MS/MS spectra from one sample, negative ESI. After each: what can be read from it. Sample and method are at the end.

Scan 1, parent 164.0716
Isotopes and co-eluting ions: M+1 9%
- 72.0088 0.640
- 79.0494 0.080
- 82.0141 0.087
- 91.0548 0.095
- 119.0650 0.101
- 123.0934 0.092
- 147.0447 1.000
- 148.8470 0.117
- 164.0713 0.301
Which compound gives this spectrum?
Phenylalanine, NC(Cc1ccccc1)C(=O)O; C9H11NO2, [M-H]-. No standard was run. Confidence 0.94. Retention time: 4.4 min. CE 35.
Assigned peaks: 164.0713 = C9H10NO2- (precursor); 147.0447 = C9H7O2- (loss of NH3); 91.0548 = C7H7- (loss of C2H3NO2); 72.0088 = C2H2NO2- (loss of C7H8)
Candidates for C9H11NO2 [M-H]-, with the chance of each: 94% Phenylalanine, NC(Cc1ccccc1)C(=O)O; 6% none of these

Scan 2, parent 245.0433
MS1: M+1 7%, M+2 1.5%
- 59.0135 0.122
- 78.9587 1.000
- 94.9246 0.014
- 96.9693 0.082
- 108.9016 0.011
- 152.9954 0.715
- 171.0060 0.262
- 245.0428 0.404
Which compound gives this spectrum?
Ion formula C6H14O8P-; adduct and structure open. Confidence 1.00. Retention time: 4.5 min. CE 35.
Assigned peaks: 245.0428 = C6H14O8P- (precursor); 171.0060 = C3H8O6P- (loss of C3H6O2); 152.9954 = C3H6O5P- (loss of C3H8O3); 96.9693 = H2O4P- (loss of C6H12O4); 78.9587 = O3P- (loss of C6H14O5); 59.0135 = C2H3O2- (loss of C4H11O6P)

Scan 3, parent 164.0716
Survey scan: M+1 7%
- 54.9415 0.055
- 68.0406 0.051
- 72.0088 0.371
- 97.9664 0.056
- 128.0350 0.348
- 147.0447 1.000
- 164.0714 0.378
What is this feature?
Phenylalanine, NC(Cc1ccccc1)C(=O)O; C9H11NO2, [M-H]-. No standard was run. Confidence 0.93. Retention time: 4.5 min. CE 35.
Assigned peaks: 164.0714 = C9H10NO2- (precursor); 147.0447 = C9H7O2- (loss of NH3); 72.0088 = C2H2NO2- (loss of C7H8)
Candidates for C9H11NO2 [M-H]-, with the chance of each: 93% Phenylalanine, NC(Cc1ccccc1)C(=O)O; 7% none of these

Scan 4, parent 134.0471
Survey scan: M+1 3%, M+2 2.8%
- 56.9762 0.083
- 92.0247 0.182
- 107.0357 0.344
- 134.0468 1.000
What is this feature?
C5H4N5-; most likely C5H5N5 as [M-H]-. No structure assigned. Confidence 0.93. Retention time: 4.5 min. CE 35.
Assigned peaks: 134.0468 = C5H4N5- (precursor); 107.0357 = C4H3N4- (loss of HCN); 92.0247 = C4H2N3- (loss of CH2N2)
Candidates for C5H5N5 [M-H]-, with the chance of each: 32% Adenine, Nc1nc[nH]c2ncnc1-2; 3% 1H-Pyrazolo[3,4-d]pyrimidin-4-amine, Nc1ncnc2[nH]ncc12; 65% none of these

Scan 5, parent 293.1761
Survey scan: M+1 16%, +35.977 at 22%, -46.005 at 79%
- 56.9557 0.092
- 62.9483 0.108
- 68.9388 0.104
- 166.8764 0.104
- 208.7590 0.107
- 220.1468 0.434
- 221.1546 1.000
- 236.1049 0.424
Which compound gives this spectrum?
Ion formula C17H25O4-; adduct and structure open. Confidence 1.00. Retention time: 4.5 min. CE 35.
Assigned peaks: 236.1049 = C13H16O4-•; 221.1546 = C14H21O2- (loss of C3H4O2); 220.1468 = C14H20O2-•

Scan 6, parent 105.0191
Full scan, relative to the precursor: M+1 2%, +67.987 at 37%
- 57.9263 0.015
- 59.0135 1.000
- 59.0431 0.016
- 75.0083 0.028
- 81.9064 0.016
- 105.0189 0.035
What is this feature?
Ion formula C3H5O4-; adduct and structure open. Confidence 0.99. Retention time: 4.5 min. CE 35.
Assigned peaks: 105.0189 = C3H5O4- (precursor); 59.0135 = C2H3O2- (loss of CH2O2)

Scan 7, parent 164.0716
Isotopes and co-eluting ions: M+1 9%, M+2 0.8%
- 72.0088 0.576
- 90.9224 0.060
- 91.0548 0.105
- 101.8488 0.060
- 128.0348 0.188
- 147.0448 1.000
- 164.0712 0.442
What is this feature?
Phenylalanine, NC(Cc1ccccc1)C(=O)O; C9H11NO2, [M-H]-. No standard was run. Confidence 0.93. Retention time: 4.6 min. CE 35.
Assigned peaks: 164.0712 = C9H10NO2- (precursor); 147.0448 = C9H7O2- (loss of NH3); 91.0548 = C7H7- (loss of C2H3NO2); 72.0088 = C2H2NO2- (loss of C7H8)
Candidates for C9H11NO2 [M-H]-, with the chance of each: 93% Phenylalanine, NC(Cc1ccccc1)C(=O)O; 7% none of these

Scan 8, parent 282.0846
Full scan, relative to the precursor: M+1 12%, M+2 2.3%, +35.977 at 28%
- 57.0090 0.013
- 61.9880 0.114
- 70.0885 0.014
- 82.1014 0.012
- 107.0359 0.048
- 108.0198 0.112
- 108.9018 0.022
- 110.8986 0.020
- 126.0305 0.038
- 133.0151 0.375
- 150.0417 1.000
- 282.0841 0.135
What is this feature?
Putatively Guanosine (C10H13N5O5, [M-H]-): Nc1nc(=O)c2ncn(C3OC(CO)C(O)C3O)c2[nH]1. Retention time: 4.6 min. CE 35.
Assigned peaks: 282.0841 = C10H12N5O5- (precursor); 150.0417 = C5H4N5O- (loss of C5H8O4); 126.0305 = C4H4N3O2- (loss of C6H8N2O3); 108.0198 = C4H2N3O- (loss of C6H10N2O4); 107.0359 = C4H3N4- (loss of C6H9NO5)

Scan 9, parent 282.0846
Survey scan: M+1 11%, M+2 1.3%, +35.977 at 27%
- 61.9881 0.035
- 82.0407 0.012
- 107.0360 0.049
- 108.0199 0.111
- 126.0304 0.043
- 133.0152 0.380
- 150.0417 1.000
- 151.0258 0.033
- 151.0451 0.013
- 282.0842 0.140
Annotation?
Putatively Guanosine (C10H13N5O5, [M-H]-): c1(N)nc(=O)c2ncn(C3OC(CO)C(O)C3O)c2[nH]1. Retention time: 4.7 min. CE 35.
Assigned peaks: 282.0842 = C10H12N5O5- (precursor); 150.0417 = C5H4N5O- (loss of C5H8O4); 126.0304 = C4H4N3O2- (loss of C6H8N2O3); 108.0199 = C4H2N3O- (loss of C6H10N2O4); 107.0360 = C4H3N4- (loss of C6H9NO5); 82.0407 = C3H4N3-

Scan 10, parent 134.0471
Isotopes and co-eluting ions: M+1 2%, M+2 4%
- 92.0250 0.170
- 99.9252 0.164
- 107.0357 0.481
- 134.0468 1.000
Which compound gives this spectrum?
C5H4N5-; most likely C5H5N5 as [M-H]-. No structure assigned. Confidence 0.98. Retention time: 4.7 min. CE 35.
Assigned peaks: 134.0468 = C5H4N5- (precursor); 107.0357 = C4H3N4- (loss of HCN); 92.0250 = C4H2N3- (loss of CH2N2)
Candidates for C5H5N5 [M-H]-, with the chance of each: 42% Adenine, Nc1nc[nH]c2ncnc1-2; 5% 2-Aminopurine, Nc1ncc2[nH]cnc2n1; 53% none of these

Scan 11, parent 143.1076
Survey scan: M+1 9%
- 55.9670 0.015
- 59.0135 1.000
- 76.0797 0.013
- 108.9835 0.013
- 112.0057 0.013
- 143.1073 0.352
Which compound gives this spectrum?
Ion formula C8H15O2-; adduct and structure open. Confidence 0.99. Retention time: 4.7 min. CE 35.
Assigned peaks: 143.1073 = C8H15O2- (precursor); 59.0135 = C2H3O2- (loss of C6H12)

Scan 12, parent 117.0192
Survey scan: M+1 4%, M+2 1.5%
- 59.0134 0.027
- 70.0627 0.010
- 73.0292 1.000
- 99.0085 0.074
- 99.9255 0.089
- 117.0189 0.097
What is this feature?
Ion formula C4H5O4-; adduct and structure open. Confidence 1.00. Retention time: 4.7 min. CE 35.
Assigned peaks: 117.0189 = C4H5O4- (precursor); 99.0085 = C4H3O3- (loss of H2O); 73.0292 = C3H5O2- (loss of CO2)

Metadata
Organism or sample type: Vibrio cholerae
Instrument: Thermo Fusion Orbitrap
Study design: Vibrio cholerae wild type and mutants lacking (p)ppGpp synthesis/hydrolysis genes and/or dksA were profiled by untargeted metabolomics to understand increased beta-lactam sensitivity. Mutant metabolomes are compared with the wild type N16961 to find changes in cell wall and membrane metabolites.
Material: bacterial cells
Method: hilic neg
Strain: N16961 background
Sample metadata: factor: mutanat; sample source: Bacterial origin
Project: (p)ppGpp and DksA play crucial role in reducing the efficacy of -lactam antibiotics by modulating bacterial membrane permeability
